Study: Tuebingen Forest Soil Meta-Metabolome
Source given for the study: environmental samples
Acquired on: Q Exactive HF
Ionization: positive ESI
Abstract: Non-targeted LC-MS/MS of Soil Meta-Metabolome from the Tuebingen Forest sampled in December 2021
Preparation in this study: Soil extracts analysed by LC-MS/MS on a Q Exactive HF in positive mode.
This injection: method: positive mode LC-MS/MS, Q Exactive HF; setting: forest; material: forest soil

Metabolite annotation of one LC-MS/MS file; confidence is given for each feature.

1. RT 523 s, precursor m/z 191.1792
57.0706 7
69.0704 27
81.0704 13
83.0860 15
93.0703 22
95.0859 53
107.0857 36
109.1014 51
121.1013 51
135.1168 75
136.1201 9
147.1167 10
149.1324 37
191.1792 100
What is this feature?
The ion is C14H23+.
Peaks: 57.0706 C4H9+; 69.0704 C5H9+; 81.0704 C6H9+; 83.0860 C6H11+; 93.0703 C7H9+ (loss of C7H14); 95.0859 C7H11+ (loss of C7H12); 107.0857 C8H11+ (loss of C6H12); 109.1014 C8H13+ (loss of C6H10); 149.1324 C11H17+ (loss of C3H6); 191.1792 precursor

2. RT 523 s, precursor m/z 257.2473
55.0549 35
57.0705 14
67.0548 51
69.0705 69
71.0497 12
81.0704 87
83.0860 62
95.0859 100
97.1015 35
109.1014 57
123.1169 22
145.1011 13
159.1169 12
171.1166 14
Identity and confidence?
The ion is C16H33O2+.
Ranked candidates for C16H32O2 [M+H]+: 16-hydroxyhexadecan-2-one, CC(=O)CCCCCCCCCCCCCCO (9%); OCCCCCCC=CCCCCCCCCO (in silico) (8%); not listed (83%)
Peaks: 55.0549 C4H7+; 57.0705 C4H9+; 67.0548 C5H7+; 69.0705 C5H9+; 71.0497 C4H7O+; 81.0704 C6H9+; 83.0860 C6H11+; 95.0859 C7H11+; 97.1015 C7H13+; 109.1014 C8H13+; 123.1169 C9H15+

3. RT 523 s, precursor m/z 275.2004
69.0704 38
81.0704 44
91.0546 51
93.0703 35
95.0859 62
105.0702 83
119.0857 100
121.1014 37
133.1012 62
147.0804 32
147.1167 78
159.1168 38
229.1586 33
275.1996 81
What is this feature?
The ion is C18H27O2+. Likely class: Fatty Acyls.
Peaks: 69.0704 C5H9+; 81.0704 C6H9+; 91.0546 C7H7+; 93.0703 C7H9+; 95.0859 C7H11+; 105.0702 C8H9+; 119.0857 C9H11+; 147.0804 C10H11O+; 229.1586 C16H21O+ (loss of C2H6O); 275.1996 precursor

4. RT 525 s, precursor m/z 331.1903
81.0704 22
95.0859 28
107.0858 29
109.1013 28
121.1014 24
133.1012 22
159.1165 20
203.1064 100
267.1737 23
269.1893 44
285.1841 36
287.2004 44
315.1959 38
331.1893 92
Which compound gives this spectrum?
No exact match. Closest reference: 9-hydroxy-1,4a-dimethyl-7-propan-2-yl-2,3,4,9,10,10a-hexahydrophenanthrene-1-carboxylic acid, CC(C)c1ccc2c(c1)C(O)CC1C(C)(C(=O)O)CCCC21C ([M+H]+ 317.2111), shifted by +13.9793 (+O -H2). That gives C20H26O4 ([M+H]+). The link is tentative.
Peaks: 81.0704 C6H9+; 95.0859 C7H11+; 107.0858 C8H11+; 109.1013 C8H13+; 203.1064 C13H15O2+; 267.1737 C19H23O+ (loss of CH2O2 + H2O); 269.1893 C19H25O+ (loss of CH2O3); 285.1841 C19H25O2+ (loss of CH2O2); 331.1893 precursor

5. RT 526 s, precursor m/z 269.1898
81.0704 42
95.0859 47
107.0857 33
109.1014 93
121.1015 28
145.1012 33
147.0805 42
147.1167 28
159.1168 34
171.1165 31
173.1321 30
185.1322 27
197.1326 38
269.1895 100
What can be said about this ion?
The ion is C19H25O+.
Peaks: 81.0704 C6H9+; 95.0859 C7H11+; 107.0857 C8H11+; 109.1014 C8H13+; 147.0805 C10H11O+; 185.1322 C14H17+ (loss of C5H8O); 197.1326 C15H17+ (loss of C4H8O); 269.1895 precursor

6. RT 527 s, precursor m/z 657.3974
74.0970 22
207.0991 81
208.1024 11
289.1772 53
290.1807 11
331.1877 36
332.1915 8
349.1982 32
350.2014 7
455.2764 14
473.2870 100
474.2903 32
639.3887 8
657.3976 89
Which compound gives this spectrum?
C36H58NaO9+; most likely C36H58O9 as [M+Na]+. No structure assigned.
Peaks: 207.0991 C10H16NaO3+; 289.1772 C16H26NaO3+; 331.1877 C18H28NaO4+; 349.1982 C18H30NaO5+; 455.2764 C26H40NaO5+; 473.2870 C26H42NaO6+; 639.3887 C36H56NaO8+ (loss of H2O); 657.3976 precursor

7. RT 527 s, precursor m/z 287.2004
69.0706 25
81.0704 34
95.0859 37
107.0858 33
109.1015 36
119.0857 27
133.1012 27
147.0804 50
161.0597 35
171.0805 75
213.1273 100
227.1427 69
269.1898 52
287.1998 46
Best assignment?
The ion is C19H27O2+.
Peaks: 69.0706 C5H9+; 81.0704 C6H9+; 95.0859 C7H11+; 107.0858 C8H11+; 109.1015 C8H13+; 119.0857 C9H11+; 147.0804 C10H11O+; 161.0597 C10H9O2+; 171.0805 C12H11O+; 213.1273 C15H17O+ (loss of C4H10O); 227.1427 C16H19O+ (loss of C3H8O); 269.1898 C19H25O+ (loss of H2O); 287.1998 precursor

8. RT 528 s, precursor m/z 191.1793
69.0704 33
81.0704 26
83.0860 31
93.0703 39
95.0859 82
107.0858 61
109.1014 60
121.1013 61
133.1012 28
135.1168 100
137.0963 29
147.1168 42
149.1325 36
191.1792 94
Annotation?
The ion is C14H23+.
Peaks: 69.0704 C5H9+; 81.0704 C6H9+; 83.0860 C6H11+; 93.0703 C7H9+ (loss of C7H14); 95.0859 C7H11+ (loss of C7H12); 107.0858 C8H11+ (loss of C6H12); 109.1014 C8H13+ (loss of C6H10); 149.1325 C11H17+ (loss of C3H6); 191.1792 precursor

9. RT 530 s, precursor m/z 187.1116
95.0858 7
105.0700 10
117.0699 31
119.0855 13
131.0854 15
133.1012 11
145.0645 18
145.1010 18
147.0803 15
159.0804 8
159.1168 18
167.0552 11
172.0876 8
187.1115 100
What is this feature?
The ion is C13H15O+. May be an in-source fragment.
Peaks: 95.0858 C7H11+ (loss of C6H4O); 105.0700 C8H9+ (loss of C5H6O); 117.0699 C9H9+ (loss of C4H6O); 119.0855 C9H11+ (loss of C4H4O); 145.0645 C10H9O+ (loss of C3H6); 147.0803 C10H11O+ (loss of C3H4); 159.0804 C11H11O+ (loss of C2H4); 172.0876 C12H12O+•; 187.1115 precursor

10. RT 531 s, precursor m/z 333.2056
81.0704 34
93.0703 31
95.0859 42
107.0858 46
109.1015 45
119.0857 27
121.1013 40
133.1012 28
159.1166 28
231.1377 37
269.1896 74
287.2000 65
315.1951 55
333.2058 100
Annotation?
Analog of 9-hydroxy-1,4a-dimethyl-7-propan-2-yl-2,3,4,9,10,10a-hexahydrophenanthrene-1-carboxylic acid (CC(C)c1ccc2c(c1)C(O)CC1C(C)(C(=O)O)CCCC21C); mass difference +15.9949, +O. So [M+H]+ of C20H28O4. Suggests an extra oxygen (hydroxylated or oxidized form). The scaffold is a hypothesis.
Peaks: 81.0704 C6H9+; 93.0703 C7H9+; 95.0859 C7H11+; 107.0858 C8H11+; 109.1015 C8H13+; 119.0857 C9H11+; 231.1377 C15H19O2+; 269.1896 C19H25O+ (loss of CH2O2 + H2O); 287.2000 C19H27O2+ (loss of CH2O2); 315.1951 C20H27O3+ (loss of H2O); 333.2058 precursor

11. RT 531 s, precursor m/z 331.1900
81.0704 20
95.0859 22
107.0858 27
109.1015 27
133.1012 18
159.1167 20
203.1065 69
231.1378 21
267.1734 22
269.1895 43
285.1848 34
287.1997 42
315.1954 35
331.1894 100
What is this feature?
The ion is C20H27O4+.
Peaks: 81.0704 C6H9+; 95.0859 C7H11+; 107.0858 C8H11+; 109.1015 C8H13+; 203.1065 C13H15O2+; 231.1378 C15H19O2+; 269.1895 C19H25O+ (loss of CH2O3); 285.1848 C19H25O2+ (loss of CH2O2); 287.1997 C19H27O2+ (loss of CO2); 331.1894 precursor

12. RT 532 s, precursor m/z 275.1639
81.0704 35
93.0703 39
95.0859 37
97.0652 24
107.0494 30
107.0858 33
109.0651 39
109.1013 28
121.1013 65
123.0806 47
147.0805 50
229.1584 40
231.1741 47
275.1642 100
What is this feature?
The ion is C17H23O3+.
Ranked candidates for C17H22O3 [M+H]+: Podocarpic acid, CC1(C(=O)O)CCCC2(C)c3cc(O)ccc3CCC12 (14%); C=C1CCCC2(C)Cc3occ(C)c3C(OC(C)=O)C12 (6%); not listed (80%)
Peaks: 81.0704 C6H9+; 93.0703 C7H9+; 95.0859 C7H11+; 97.0652 C6H9O+; 107.0494 C7H7O+; 107.0858 C8H11+; 109.0651 C7H9O+; 109.1013 C8H13+; 123.0806 C8H11O+; 147.0805 C10H11O+; 229.1584 C16H21O+ (loss of CH2O2); 231.1741 C16H23O+ (loss of CO2); 275.1642 precursor

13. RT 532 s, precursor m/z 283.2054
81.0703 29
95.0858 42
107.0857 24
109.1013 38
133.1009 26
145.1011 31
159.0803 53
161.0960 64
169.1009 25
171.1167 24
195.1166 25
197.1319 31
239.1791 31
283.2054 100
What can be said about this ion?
The ion is C20H27O+.
Ranked candidates for C20H26O [M+H]+: 3,4-didehydroretinal, CC(C=CC=C(C)C=CC1=C(C)C=CCC1(C)C)=CC=O (12%); not listed (88%)
Peaks: 81.0703 C6H9+; 95.0858 C7H11+; 107.0857 C8H11+; 109.1013 C8H13+; 159.0803 C11H11O+; 161.0960 C11H13O+; 169.1009 C13H13+; 195.1166 C15H15+ (loss of C5H12O); 197.1319 C15H17+ (loss of C5H10O); 239.1791 C18H23+ (loss of C2H4O); 283.2054 precursor

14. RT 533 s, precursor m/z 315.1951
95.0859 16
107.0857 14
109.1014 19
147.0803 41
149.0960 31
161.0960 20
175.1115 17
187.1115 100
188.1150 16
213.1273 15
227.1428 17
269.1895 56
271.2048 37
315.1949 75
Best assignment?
The ion is C20H27O3+. Likely class: Prenol lipids.
Peaks: 95.0859 C7H11+; 107.0857 C8H11+; 109.1014 C8H13+; 147.0803 C10H11O+; 161.0960 C11H13O+; 175.1115 C12H15O+; 187.1115 C13H15O+; 213.1273 C15H17O+; 227.1428 C16H19O+ (loss of C4H8O2); 269.1895 C19H25O+ (loss of CH2O2); 271.2048 C19H27O+ (loss of CO2); 315.1949 precursor

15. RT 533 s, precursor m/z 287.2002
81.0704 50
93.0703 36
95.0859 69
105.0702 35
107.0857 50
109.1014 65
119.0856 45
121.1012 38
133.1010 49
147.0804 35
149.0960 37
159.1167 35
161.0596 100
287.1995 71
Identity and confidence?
The ion is C19H27O2+.
Peaks: 81.0704 C6H9+; 93.0703 C7H9+; 95.0859 C7H11+; 105.0702 C8H9+; 107.0857 C8H11+; 109.1014 C8H13+; 119.0856 C9H11+; 147.0804 C10H11O+; 161.0596 C10H9O2+; 287.1995 precursor

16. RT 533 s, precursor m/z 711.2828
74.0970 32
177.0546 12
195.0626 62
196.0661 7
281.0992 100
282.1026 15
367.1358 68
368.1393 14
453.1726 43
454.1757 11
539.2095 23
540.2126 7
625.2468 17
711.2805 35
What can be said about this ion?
The ion is C32H48NaO16+.
Peaks: 177.0546 C10H9O3+; 195.0626 C8H12NaO4+; 281.0992 C12H18NaO6+; 367.1358 C16H24NaO8+; 453.1726 C20H30NaO10+; 539.2095 C24H36NaO12+; 625.2468 C28H42NaO14+ (loss of C4H6O2); 711.2805 precursor

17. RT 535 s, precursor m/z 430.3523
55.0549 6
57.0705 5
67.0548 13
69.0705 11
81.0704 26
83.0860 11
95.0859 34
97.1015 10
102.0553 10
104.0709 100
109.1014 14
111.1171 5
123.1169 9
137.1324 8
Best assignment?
C24H48NO5+; most likely C24H47NO5 as [M+H]+. No structure assigned.
Peaks: 55.0549 C4H7+; 57.0705 C4H9+; 67.0548 C5H7+; 69.0705 C5H9+; 81.0704 C6H9+; 83.0860 C6H11+; 95.0859 C7H11+; 97.1015 C7H13+; 102.0553 C4H8NO2+; 104.0709 C4H10NO2+; 109.1014 C8H13+; 111.1171 C8H15+; 123.1169 C9H15+; 137.1324 C10H17+

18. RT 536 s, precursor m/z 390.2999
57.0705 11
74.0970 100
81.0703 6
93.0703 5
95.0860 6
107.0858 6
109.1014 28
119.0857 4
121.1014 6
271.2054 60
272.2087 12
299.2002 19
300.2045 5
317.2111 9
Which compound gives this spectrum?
The ion is C24H40NO3+.
Peaks: 57.0705 C4H9+; 81.0703 C6H9+; 93.0703 C7H9+; 95.0860 C7H11+; 107.0858 C8H11+; 109.1014 C8H13+; 119.0857 C9H11+; 271.2054 C19H27O+; 317.2111 C20H29O3+ (loss of C4H11N)

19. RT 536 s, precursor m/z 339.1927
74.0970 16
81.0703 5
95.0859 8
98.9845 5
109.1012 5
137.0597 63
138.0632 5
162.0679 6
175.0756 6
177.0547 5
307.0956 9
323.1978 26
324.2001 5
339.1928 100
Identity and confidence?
C20H28NaO3+; most likely C20H28O3 as [M+Na]+. No structure assigned.
Ranked candidates for C20H28O3 [M+Na]+: CC(C)c1ccc2c(c1)C(O)CC1C(C)(C(=O)O)CCCC21C (7%); Pisiferic acid, CC(C)c1cc2c(cc1O)C1(C(=O)O)CCCC(C)(C)C1CC2 (4%); not listed (89%)
Peaks: 81.0703 C6H9+; 95.0859 C7H11+; 109.1012 C8H13+; 137.0597 C8H9O2+; 175.0756 C11H11O2+; 177.0547 C10H9O3+; 339.1928 precursor

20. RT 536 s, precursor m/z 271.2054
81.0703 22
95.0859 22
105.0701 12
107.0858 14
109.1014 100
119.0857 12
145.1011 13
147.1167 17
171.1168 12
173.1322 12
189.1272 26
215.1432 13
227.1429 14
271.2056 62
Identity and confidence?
The ion is C19H27O+.
Peaks: 81.0703 C6H9+; 95.0859 C7H11+; 105.0701 C8H9+; 107.0858 C8H11+; 109.1014 C8H13+; 119.0857 C9H11+; 189.1272 C13H17O+ (loss of C6H10); 215.1432 C15H19O+ (loss of C4H8); 227.1429 C16H19O+ (loss of C3H8); 271.2056 precursor

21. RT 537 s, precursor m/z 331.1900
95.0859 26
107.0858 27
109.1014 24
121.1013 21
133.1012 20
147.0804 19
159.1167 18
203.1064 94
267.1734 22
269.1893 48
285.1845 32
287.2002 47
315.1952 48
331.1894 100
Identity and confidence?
The ion is C20H27O4+.
Peaks: 95.0859 C7H11+; 107.0858 C8H11+; 109.1014 C8H13+; 147.0804 C10H11O+; 203.1064 C13H15O2+; 269.1893 C19H25O+ (loss of CH2O3); 285.1845 C19H25O2+ (loss of CH2O2); 287.2002 C19H27O2+ (loss of CO2); 331.1894 precursor

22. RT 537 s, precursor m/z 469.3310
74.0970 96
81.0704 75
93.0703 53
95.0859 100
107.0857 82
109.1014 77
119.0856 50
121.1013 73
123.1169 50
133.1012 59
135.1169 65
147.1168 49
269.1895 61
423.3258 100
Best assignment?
The ion is C30H45O4+. May be an in-source fragment.
Peaks: 81.0704 C6H9+; 93.0703 C7H9+; 95.0859 C7H11+; 107.0857 C8H11+; 109.1014 C8H13+; 119.0856 C9H11+; 123.1169 C9H15+; 269.1895 C19H25O+; 423.3258 C29H43O2+ (loss of CH2O2)

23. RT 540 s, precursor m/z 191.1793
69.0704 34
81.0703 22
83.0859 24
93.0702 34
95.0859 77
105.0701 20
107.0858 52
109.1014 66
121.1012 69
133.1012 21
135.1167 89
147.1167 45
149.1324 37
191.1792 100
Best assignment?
The ion is C14H23+.
Peaks: 69.0704 C5H9+; 81.0703 C6H9+; 83.0859 C6H11+; 93.0702 C7H9+ (loss of C7H14); 95.0859 C7H11+ (loss of C7H12); 105.0701 C8H9+ (loss of C6H14); 107.0858 C8H11+ (loss of C6H12); 109.1014 C8H13+ (loss of C6H10); 149.1324 C11H17+ (loss of C3H6); 191.1792 precursor

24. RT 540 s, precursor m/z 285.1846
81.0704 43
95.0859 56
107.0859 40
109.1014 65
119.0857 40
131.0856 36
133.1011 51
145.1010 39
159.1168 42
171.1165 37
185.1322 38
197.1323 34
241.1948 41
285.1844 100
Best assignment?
The ion is C19H25O2+.
Peaks: 81.0704 C6H9+; 95.0859 C7H11+; 107.0859 C8H11+; 109.1014 C8H13+; 119.0857 C9H11+; 185.1322 C14H17+; 197.1323 C15H17+ (loss of C4H8O2); 241.1948 C18H25+ (loss of CO2); 285.1844 precursor

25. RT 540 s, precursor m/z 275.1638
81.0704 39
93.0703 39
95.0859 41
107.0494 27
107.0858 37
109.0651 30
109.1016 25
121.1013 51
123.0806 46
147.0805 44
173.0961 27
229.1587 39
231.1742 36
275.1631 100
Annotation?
The ion is C17H23O3+.
Peaks: 81.0704 C6H9+; 93.0703 C7H9+; 95.0859 C7H11+; 107.0494 C7H7O+; 107.0858 C8H11+; 109.0651 C7H9O+; 109.1016 C8H13+; 123.0806 C8H11O+; 147.0805 C10H11O+; 173.0961 C12H13O+; 229.1587 C16H21O+ (loss of CH2O2); 231.1742 C16H23O+ (loss of CO2); 275.1631 precursor

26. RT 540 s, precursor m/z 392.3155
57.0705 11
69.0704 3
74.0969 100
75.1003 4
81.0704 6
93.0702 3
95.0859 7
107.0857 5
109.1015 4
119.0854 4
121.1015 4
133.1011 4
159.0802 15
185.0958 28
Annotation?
The ion is C24H42NO3+.
Peaks: 57.0705 C4H9+; 81.0704 C6H9+; 95.0859 C7H11+; 107.0857 C8H11+; 159.0802 C11H11O+; 185.0958 C13H13O+

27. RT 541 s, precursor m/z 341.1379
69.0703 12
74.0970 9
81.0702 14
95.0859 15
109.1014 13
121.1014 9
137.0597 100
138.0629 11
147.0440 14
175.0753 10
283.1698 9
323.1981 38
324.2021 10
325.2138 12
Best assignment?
The ion is C20H21O5+.
Peaks: 69.0703 C5H9+; 81.0702 C6H9+; 95.0859 C7H11+; 109.1014 C8H13+; 137.0597 C8H9O2+; 147.0440 C9H7O2+; 175.0753 C11H11O2+

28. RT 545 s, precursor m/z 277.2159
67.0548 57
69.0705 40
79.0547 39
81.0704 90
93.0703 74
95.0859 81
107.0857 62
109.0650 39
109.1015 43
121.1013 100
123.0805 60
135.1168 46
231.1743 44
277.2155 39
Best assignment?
The ion is C18H29O2+.
Peaks: 67.0548 C5H7+; 69.0705 C5H9+; 79.0547 C6H7+; 81.0704 C6H9+; 93.0703 C7H9+; 95.0859 C7H11+; 107.0857 C8H11+; 109.0650 C7H9O+; 109.1015 C8H13+; 123.0805 C8H11O+; 231.1743 C16H23O+ (loss of C2H6O); 277.2155 precursor

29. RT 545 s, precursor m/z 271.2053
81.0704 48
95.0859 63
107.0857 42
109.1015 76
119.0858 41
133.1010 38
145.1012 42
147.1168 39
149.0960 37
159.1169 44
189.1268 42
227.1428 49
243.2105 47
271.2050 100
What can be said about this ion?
The ion is C19H27O+.
Peaks: 81.0704 C6H9+; 95.0859 C7H11+; 107.0857 C8H11+; 109.1015 C8H13+; 119.0858 C9H11+; 189.1268 C13H17O+ (loss of C6H10); 227.1428 C16H19O+ (loss of C3H8); 243.2105 C18H27+ (loss of CO); 271.2050 precursor

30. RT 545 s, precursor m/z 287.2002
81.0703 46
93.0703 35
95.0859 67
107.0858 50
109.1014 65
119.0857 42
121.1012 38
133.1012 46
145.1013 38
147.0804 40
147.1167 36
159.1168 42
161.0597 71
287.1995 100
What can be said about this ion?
The ion is C19H27O2+.
Peaks: 81.0703 C6H9+; 93.0703 C7H9+; 95.0859 C7H11+; 107.0858 C8H11+; 109.1014 C8H13+; 119.0857 C9H11+; 147.0804 C10H11O+; 161.0597 C10H9O2+; 287.1995 precursor

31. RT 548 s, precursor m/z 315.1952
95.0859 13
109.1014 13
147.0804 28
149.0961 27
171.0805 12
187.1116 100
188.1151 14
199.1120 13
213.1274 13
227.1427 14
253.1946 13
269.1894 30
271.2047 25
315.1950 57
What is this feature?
The ion is C20H27O3+. Likely class: Prenol lipids. May be an in-source fragment.
Peaks: 95.0859 C7H11+; 109.1014 C8H13+; 147.0804 C10H11O+; 171.0805 C12H11O+; 187.1116 C13H15O+; 199.1120 C14H15O+; 213.1274 C15H17O+; 227.1427 C16H19O+ (loss of C4H8O2); 253.1946 C19H25+ (loss of CH2O3); 269.1894 C19H25O+ (loss of CH2O2); 315.1950 precursor

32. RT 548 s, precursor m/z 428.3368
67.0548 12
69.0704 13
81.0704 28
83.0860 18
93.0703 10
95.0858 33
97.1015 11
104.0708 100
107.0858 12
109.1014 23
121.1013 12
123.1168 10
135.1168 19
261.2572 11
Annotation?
C24H46NO5+; most likely C24H45NO5 as [M+H]+. No structure assigned.
Peaks: 67.0548 C5H7+; 69.0704 C5H9+; 81.0704 C6H9+; 83.0860 C6H11+; 93.0703 C7H9+; 95.0858 C7H11+; 97.1015 C7H13+; 104.0708 C4H10NO2+; 107.0858 C8H11+; 109.1014 C8H13+; 123.1168 C9H15+; 261.2572 C19H33+

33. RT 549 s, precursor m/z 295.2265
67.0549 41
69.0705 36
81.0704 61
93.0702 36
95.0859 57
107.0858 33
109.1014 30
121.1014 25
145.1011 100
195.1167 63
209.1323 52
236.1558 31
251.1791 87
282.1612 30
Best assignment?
The ion is C18H31O3+.
Peaks: 67.0549 C5H7+; 69.0705 C5H9+; 81.0704 C6H9+; 93.0702 C7H9+; 95.0859 C7H11+; 107.0858 C8H11+; 109.1014 C8H13+
